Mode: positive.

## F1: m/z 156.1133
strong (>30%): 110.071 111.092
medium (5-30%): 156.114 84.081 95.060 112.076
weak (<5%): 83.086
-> Composition C7H14N3O+; not identified further. Retention time: 11.2 min. CE 30.
Peak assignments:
m/z 83.086 C6H11+ loss of CH3N3O
m/z 84.081 C5H10N+ loss of C2H4N2O
m/z 95.060 C5H7N2+ loss of C2H7NO
m/z 110.071 C5H8N3+ loss of C2H6O
m/z 111.092 C6H11N2+ loss of CH3NO
m/z 156.114 C7H14N3O+ (precursor)

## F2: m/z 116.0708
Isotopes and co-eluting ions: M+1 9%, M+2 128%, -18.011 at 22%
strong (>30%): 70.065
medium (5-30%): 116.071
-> Composition C5H10NO2+; not identified further. Likely class: Carboxylic acids and derivatives. Possibly formed in the source. Retention time: 11.2 min. CE 30.
Peak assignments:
m/z 70.065 C4H8N+ loss of CH2O2
m/z 116.071 C5H10NO2+ (precursor)

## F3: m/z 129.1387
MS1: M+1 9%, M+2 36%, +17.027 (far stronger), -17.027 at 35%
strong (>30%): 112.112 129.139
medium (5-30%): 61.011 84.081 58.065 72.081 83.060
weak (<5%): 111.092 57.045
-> Composition C7H17N2+; not identified further. Retention time: 11.2 min. CE 30.
Peak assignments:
m/z 58.065 C3H8N+ loss of C4H9N
m/z 72.081 C4H10N+ loss of C3H7N
m/z 84.081 C5H10N+ loss of C2H7N
m/z 112.112 C7H14N+ loss of NH3
m/z 129.139 C7H17N2+ (precursor)

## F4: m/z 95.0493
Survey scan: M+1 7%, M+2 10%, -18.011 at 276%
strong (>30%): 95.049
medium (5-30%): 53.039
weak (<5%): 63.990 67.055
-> Composition C6H7O+; not identified further. Possibly formed in the source. Retention time: 11.2 min. CE 30.
Peak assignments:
m/z 53.039 C4H5+ loss of C2H2O
m/z 67.055 C5H7+ loss of CO
m/z 95.049 C6H7O+ (precursor)

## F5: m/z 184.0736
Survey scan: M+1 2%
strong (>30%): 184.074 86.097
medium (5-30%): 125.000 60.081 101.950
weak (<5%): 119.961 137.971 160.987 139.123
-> Composition C5H15NO4P+; not identified further. Retention time: 11.2 min. CE 30.
Peak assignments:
m/z 60.081 C3H10N+ loss of C2H5O4P
m/z 86.097 C5H12N+ loss of H3PO4
m/z 125.000 C2H6O4P+ loss of C3H9N
m/z 184.074 C5H15NO4P+ (precursor)

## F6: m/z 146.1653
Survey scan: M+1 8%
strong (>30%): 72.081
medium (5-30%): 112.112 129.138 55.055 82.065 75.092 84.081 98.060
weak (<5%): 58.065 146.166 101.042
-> spermidine, C7H19N3, [M+H]+, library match (level 2). SMILES C(CN)CCNCCCN. Retention time: 11.2 min. CE 30.
Peak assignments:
m/z 55.055 C4H7+ loss of C3H13N3
m/z 58.065 C3H8N+ loss of C4H12N2
m/z 72.081 C4H10N+ loss of C3H10N2
m/z 75.092 C3H11N2+ loss of C4H9N
m/z 129.138 C7H17N2+ loss of NH3
m/z 146.166 C7H20N3+ (precursor)

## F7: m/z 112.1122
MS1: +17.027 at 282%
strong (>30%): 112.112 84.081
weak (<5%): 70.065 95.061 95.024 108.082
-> Composition C7H14N+; not identified further. Retention time: 11.2 min. CE 30.
Peak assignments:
m/z 70.065 C4H8N+ loss of C3H6
m/z 84.081 C5H10N+ loss of C2H4
m/z 112.112 C7H14N+ (precursor)

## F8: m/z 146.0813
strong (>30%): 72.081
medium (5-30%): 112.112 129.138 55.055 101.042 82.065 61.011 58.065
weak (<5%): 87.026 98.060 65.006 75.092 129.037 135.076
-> Likely formula C6H11NO3 ([M+H]+, ion C6H12NO3+). Likely class: Carboxylic acids and derivatives. Retention time: 11.2 min. CE 30.
Peak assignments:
m/z 55.055 C4H7+ loss of C2H5NO3
m/z 58.065 C3H8N+ loss of C3H4O3
m/z 72.081 C4H10N+ loss of C2H2O3
m/z 82.065 C5H8N+ loss of CH2O2 + H2O

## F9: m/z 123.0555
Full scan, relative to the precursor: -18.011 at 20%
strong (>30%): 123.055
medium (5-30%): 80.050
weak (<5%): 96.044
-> Nicotinamide, NC(=O)c1cccnc1; C6H6N2O, [M+H]+. No standard was run. Likely class: Pyridines and derivatives. Retention time: 11.2 min. CE 30.
Peak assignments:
m/z 80.050 C5H6N+ loss of HNCO
m/z 96.044 C5H6NO+ loss of HCN
m/z 123.055 C6H7N2O+ (precursor)
Structure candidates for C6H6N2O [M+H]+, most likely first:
Nicotinamide, NC(=O)c1cccnc1: 93%
Isonicotinamide, NC(=O)c1ccncc1: 4%
other: 3%

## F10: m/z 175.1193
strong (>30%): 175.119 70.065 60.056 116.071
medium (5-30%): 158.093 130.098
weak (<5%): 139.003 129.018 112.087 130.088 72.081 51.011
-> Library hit: Arginine; C6H14N4O2; [M+H]+; C(=O)(O)C(N)CCCN=C(N)N. A positional isomer or stereoisomer could give the same spectrum. Retention time: 11.2 min. CE 30.
Peak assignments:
m/z 70.065 C4H8N+ loss of C2H7N3O2
m/z 72.081 C4H10N+ loss of C2H5N3O2
m/z 112.087 C5H10N3+ loss of CH5NO2
m/z 116.071 C5H10NO2+ loss of CH5N3
m/z 130.098 C5H12N3O+ loss of CH3NO
m/z 158.093 C6H12N3O2+ loss of NH3
m/z 175.119 C6H15N4O2+ (precursor)

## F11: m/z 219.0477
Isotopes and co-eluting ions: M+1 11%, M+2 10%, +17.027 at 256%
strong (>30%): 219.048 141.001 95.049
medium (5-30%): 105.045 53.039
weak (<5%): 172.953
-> Composition C12H11O2S+; not identified further. Likely class: Benzene and substituted derivatives. Retention time: 11.2 min. CE 30.
Peak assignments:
m/z 53.039 C4H5+ loss of C8H6O2S
m/z 95.049 C6H7O+ loss of C6H4OS
m/z 141.001 C6H5O2S+ loss of C6H6
m/z 219.048 C12H11O2S+ (precursor)

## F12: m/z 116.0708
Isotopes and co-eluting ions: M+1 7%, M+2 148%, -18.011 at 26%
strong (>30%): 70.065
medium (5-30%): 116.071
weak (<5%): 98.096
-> Composition C5H10NO2+; not identified further. Likely class: Carboxylic acids and derivatives. Possibly formed in the source. Retention time: 11.2 min. CE 30.
Peak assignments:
m/z 70.065 C4H8N+ loss of CH2O2
m/z 116.071 C5H10NO2+ (precursor)

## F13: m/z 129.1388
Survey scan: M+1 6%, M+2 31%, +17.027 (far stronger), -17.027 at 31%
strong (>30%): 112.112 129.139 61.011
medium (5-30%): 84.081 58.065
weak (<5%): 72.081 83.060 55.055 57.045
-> Likely formula C7H16N2 ([M+H]+, ion C7H17N2+). Likely class: Organonitrogen compounds. Retention time: 11.3 min. CE 30.
Peak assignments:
m/z 58.065 C3H8N+ loss of C4H9N
m/z 72.081 C4H10N+ loss of C3H7N
m/z 84.081 C5H10N+ loss of C2H7N
m/z 112.112 C7H14N+ loss of NH3
m/z 129.139 C7H17N2+ (precursor)
Structure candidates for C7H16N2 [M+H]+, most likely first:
3-pyrrolidin-1-ylpropan-1-amine, NCCCN1CCCC1: 23%
other: 77%

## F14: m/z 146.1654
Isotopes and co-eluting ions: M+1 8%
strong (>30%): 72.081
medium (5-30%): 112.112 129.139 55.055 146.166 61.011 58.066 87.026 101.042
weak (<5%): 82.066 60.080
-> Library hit: spermidine; C7H19N3; [M+H]+; NCCCCNCCCN. Retention time: 11.3 min. CE 30.
Peak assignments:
m/z 55.055 C4H7+ loss of C3H13N3
m/z 58.066 C3H8N+ loss of C4H12N2
m/z 72.081 C4H10N+ loss of C3H10N2
m/z 129.139 C7H17N2+ loss of NH3
m/z 146.166 C7H20N3+ (precursor)

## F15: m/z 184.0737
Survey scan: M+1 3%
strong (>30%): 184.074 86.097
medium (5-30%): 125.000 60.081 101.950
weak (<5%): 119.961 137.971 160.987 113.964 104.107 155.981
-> Phosphocholine, C[N+](C)(C)CCOP(=O)([O-])O; C5H15NO4P, [M]+. No standard was run. Retention time: 11.3 min. CE 30.
Peak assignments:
m/z 60.081 C3H10N+ protonated trimethylamine
m/z 86.097 C5H12N+ loss of H3PO4
m/z 125.000 C2H6O4P+ loss of C3H9N
m/z 184.074 C5H15NO4P+ (precursor)
Structure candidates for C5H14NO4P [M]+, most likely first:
Phosphocholine, C[N+](C)(C)CCOP(=O)([O-])O: 98%
other: 2%

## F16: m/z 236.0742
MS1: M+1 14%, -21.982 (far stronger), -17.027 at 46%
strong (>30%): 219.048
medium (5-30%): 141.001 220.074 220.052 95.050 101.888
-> Diphenylsulfone, O=S(=O)(c1ccccc1)c1ccccc1; C12H10O2S, [M+NH4]+. No standard was run. Retention time: 11.3 min. CE 30.
Peak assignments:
m/z 95.050 C6H7O+ loss of C6H7NOS
m/z 141.001 C6H5O2S+ loss of C6H9N
m/z 219.048 C12H11O2S+ loss of NH3
Structure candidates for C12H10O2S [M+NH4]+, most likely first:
Diphenylsulfone, O=S(=O)(c1ccccc1)c1ccccc1: 94%
other: 6%

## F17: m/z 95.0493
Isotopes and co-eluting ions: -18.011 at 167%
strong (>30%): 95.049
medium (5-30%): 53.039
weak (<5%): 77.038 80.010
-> Composition C6H7O+; not identified further. Retention time: 11.3 min. CE 30.
Peak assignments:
m/z 53.039 C4H5+ loss of C2H2O
m/z 77.038 C6H5+ loss of H2O
m/z 95.049 C6H7O+ (precursor)
Structure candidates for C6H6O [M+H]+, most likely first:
hex-5-en-3-yn-2-one, C=CC#CC(C)=O: 7%
bicyclo[3.1.0]hex-1(5)-en-6-one, O=c1c2c1CCC2: 6%
other: 87%

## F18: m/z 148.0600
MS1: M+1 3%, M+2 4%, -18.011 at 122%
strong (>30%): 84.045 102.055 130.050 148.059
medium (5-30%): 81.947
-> glutamic acid, NC(CCC(=O)O)C(=O)O; C5H9NO4, [M+H]+. No standard was run. Retention time: 11.3 min. CE 30.
Peak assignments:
m/z 84.045 C4H6NO+ loss of CH2O2 + H2O
m/z 102.055 C4H8NO2+ loss of CH2O2
m/z 130.050 C5H8NO3+ loss of H2O
m/z 148.059 C5H10NO4+ (precursor)
Structure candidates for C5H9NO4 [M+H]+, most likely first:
glutamic acid, NC(CCC(=O)O)C(=O)O: 92%
other: 8%

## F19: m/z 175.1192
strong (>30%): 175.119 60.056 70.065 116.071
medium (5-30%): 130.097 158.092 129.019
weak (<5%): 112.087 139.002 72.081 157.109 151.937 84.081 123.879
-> [M+H]+ of Arginine (C6H14N4O2); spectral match. NC(N)=NCCCC(N)C(=O)O. (Organic acids and derivatives / Carboxylic acids and derivatives). Retention time: 11.3 min. CE 30.
Peak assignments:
m/z 70.065 C4H8N+ loss of C2H7N3O2
m/z 72.081 C4H10N+ loss of C2H5N3O2
m/z 112.087 C5H10N3+ loss of CH5NO2
m/z 116.071 C5H10NO2+ loss of CH5N3
m/z 130.097 C5H12N3O+ loss of CH3NO
m/z 157.109 C6H13N4O+ loss of H2O
m/z 158.092 C6H12N3O2+ loss of NH3
m/z 175.119 C6H15N4O2+ (precursor)

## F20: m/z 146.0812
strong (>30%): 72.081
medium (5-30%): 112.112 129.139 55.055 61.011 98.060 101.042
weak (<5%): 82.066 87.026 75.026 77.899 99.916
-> Likely formula C6H11NO3 ([M+H]+, ion C6H12NO3+). Likely class: Carboxylic acids and derivatives. Retention time: 11.3 min. CE 30.
Peak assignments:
m/z 55.055 C4H7+ loss of C2H5NO3
m/z 72.081 C4H10N+ loss of C2H2O3
m/z 82.066 C5H8N+ loss of CH2O2 + H2O
m/z 98.060 C5H8NO+ loss of CH4O2

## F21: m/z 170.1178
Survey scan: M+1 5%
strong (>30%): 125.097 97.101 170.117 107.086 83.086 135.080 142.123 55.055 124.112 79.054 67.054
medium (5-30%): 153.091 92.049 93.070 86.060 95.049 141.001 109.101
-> Composition C9H16NO2+; not identified further. Retention time: 11.3 min. CE 30.
Peak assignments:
m/z 55.055 C4H7+ loss of C5H9NO2
m/z 67.054 C5H7+ loss of C4H9NO2
m/z 79.054 C6H7+ loss of C3H9NO2
m/z 83.086 C6H11+ loss of C3H5NO2
m/z 86.060 C4H8NO+ loss of C5H8O
m/z 92.049 C6H6N+ loss of C3H10O2
m/z 93.070 C7H9+ loss of C2H7NO2
m/z 95.049 C6H7O+ loss of C3H9NO
m/z 97.101 C7H13+ loss of C2H3NO2
m/z 107.086 C8H11+ loss of CH5NO2
m/z 109.101 C8H13+ loss of CH3NO2
m/z 124.112 C8H14N+ loss of CH2O2
m/z 125.097 C8H13O+ loss of CH3NO
m/z 135.080 C9H11O+ loss of H2O + NH3
m/z 142.123 C8H16NO+ loss of CO
m/z 153.091 C9H13O2+ loss of NH3
m/z 170.117 C9H16NO2+ (precursor)
Structure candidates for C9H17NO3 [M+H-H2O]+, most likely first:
9-amino-9-oxononanoic acid, NC(=O)CCCCCCCC(=O)O: 10%
other: 90%

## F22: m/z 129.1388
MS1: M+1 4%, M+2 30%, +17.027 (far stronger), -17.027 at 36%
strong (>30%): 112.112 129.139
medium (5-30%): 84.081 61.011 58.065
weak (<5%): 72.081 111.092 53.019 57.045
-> Composition C7H17N2+; not identified further. Likely class: Organonitrogen compounds. Retention time: 11.3 min. CE 30.
Peak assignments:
m/z 58.065 C3H8N+ loss of C4H9N
m/z 72.081 C4H10N+ loss of C3H7N
m/z 84.081 C5H10N+ loss of C2H7N
m/z 112.112 C7H14N+ loss of NH3
m/z 129.139 C7H17N2+ (precursor)

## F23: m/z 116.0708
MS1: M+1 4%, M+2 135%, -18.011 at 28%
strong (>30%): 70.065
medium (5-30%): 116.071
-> Composition C5H10NO2+; not identified further. Possibly formed in the source. Retention time: 11.3 min. CE 30.
Peak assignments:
m/z 70.065 C4H8N+ loss of CH2O2
m/z 116.071 C5H10NO2+ (precursor)

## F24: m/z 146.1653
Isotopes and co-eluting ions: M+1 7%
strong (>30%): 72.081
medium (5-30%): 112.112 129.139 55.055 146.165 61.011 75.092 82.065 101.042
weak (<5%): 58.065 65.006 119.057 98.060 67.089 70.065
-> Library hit: spermidine; C7H19N3; [M+H]+; NCCCCNCCCN. No standard was run, so an isomer is possible. Compound class: Organonitrogen compounds. Retention time: 11.3 min. CE 30.
Peak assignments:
m/z 55.055 C4H7+ loss of C3H13N3
m/z 58.065 C3H8N+ loss of C4H12N2
m/z 72.081 C4H10N+ loss of C3H10N2
m/z 75.092 C3H11N2+ loss of C4H9N
m/z 129.139 C7H17N2+ loss of NH3
m/z 146.165 C7H20N3+ (precursor)

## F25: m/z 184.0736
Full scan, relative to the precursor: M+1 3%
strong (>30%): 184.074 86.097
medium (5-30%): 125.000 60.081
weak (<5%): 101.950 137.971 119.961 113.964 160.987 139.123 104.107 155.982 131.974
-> Phosphocholine, C[N+](C)(C)CCOP(=O)([O-])O; C5H15NO4P, [M]+. No standard was run. Retention time: 11.3 min. CE 30.
Peak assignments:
m/z 60.081 C3H10N+ protonated trimethylamine
m/z 86.097 C5H12N+ loss of H3PO4
m/z 125.000 C2H6O4P+ loss of C3H9N
m/z 184.074 C5H15NO4P+ (precursor)
Structure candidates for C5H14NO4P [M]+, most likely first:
Phosphocholine, C[N+](C)(C)CCOP(=O)([O-])O: 98%
other: 2%

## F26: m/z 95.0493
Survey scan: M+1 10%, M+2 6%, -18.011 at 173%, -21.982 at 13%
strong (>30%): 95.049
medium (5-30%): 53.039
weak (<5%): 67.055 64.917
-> Composition C6H7O+; not identified further. Possibly formed in the source. Retention time: 11.3 min. CE 30.
Peak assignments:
m/z 53.039 C4H5+ loss of C2H2O
m/z 67.055 C5H7+ loss of CO
m/z 95.049 C6H7O+ (precursor)

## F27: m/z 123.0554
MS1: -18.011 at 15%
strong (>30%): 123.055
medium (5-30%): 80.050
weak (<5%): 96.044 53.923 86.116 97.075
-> Likely formula C6H6N2O ([M+H]+, ion C6H7N2O+). Retention time: 11.4 min. CE 30.
Peak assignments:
m/z 80.050 C5H6N+ loss of HNCO
m/z 96.044 C5H6NO+ loss of HCN
m/z 123.055 C6H7N2O+ (precursor)
Structure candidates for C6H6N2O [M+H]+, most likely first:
Nicotinamide, NC(=O)c1cccnc1: 48%
Isonicotinamide, NC(=O)c1ccncc1: 36%
other: 16%

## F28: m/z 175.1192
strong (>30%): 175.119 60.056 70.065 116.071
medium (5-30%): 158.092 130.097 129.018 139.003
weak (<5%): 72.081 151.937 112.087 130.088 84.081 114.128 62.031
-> [M+H]+, C6H14N4O2, NC(N)=NCCCC(N)C(=O)O, Arginine [level 2] A positional isomer or stereoisomer could give the same spectrum. Retention time: 11.4 min. CE 30.
Peak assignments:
m/z 70.065 C4H8N+ loss of C2H7N3O2
m/z 72.081 C4H10N+ loss of C2H5N3O2
m/z 112.087 C5H10N3+ loss of CH5NO2
m/z 116.071 C5H10NO2+ loss of CH5N3
m/z 130.097 C5H12N3O+ loss of CH3NO
m/z 158.092 C6H12N3O2+ loss of NH3
m/z 175.119 C6H15N4O2+ (precursor)

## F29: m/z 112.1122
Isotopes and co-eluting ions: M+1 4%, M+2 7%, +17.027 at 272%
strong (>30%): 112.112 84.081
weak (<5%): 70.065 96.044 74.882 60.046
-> Composition C7H14N+; not identified further. Retention time: 11.4 min. CE 30.
Peak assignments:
m/z 70.065 C4H8N+ loss of C3H6
m/z 84.081 C5H10N+ loss of C2H4
m/z 112.112 C7H14N+ (precursor)

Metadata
Organism or sample type: Arabidopsis thaliana
Acquired on: Thermo Q Exactive HF hybrid Orbitrap
Run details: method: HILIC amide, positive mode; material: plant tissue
Data set: Arabidopsis Nit1 knockout metabolomics
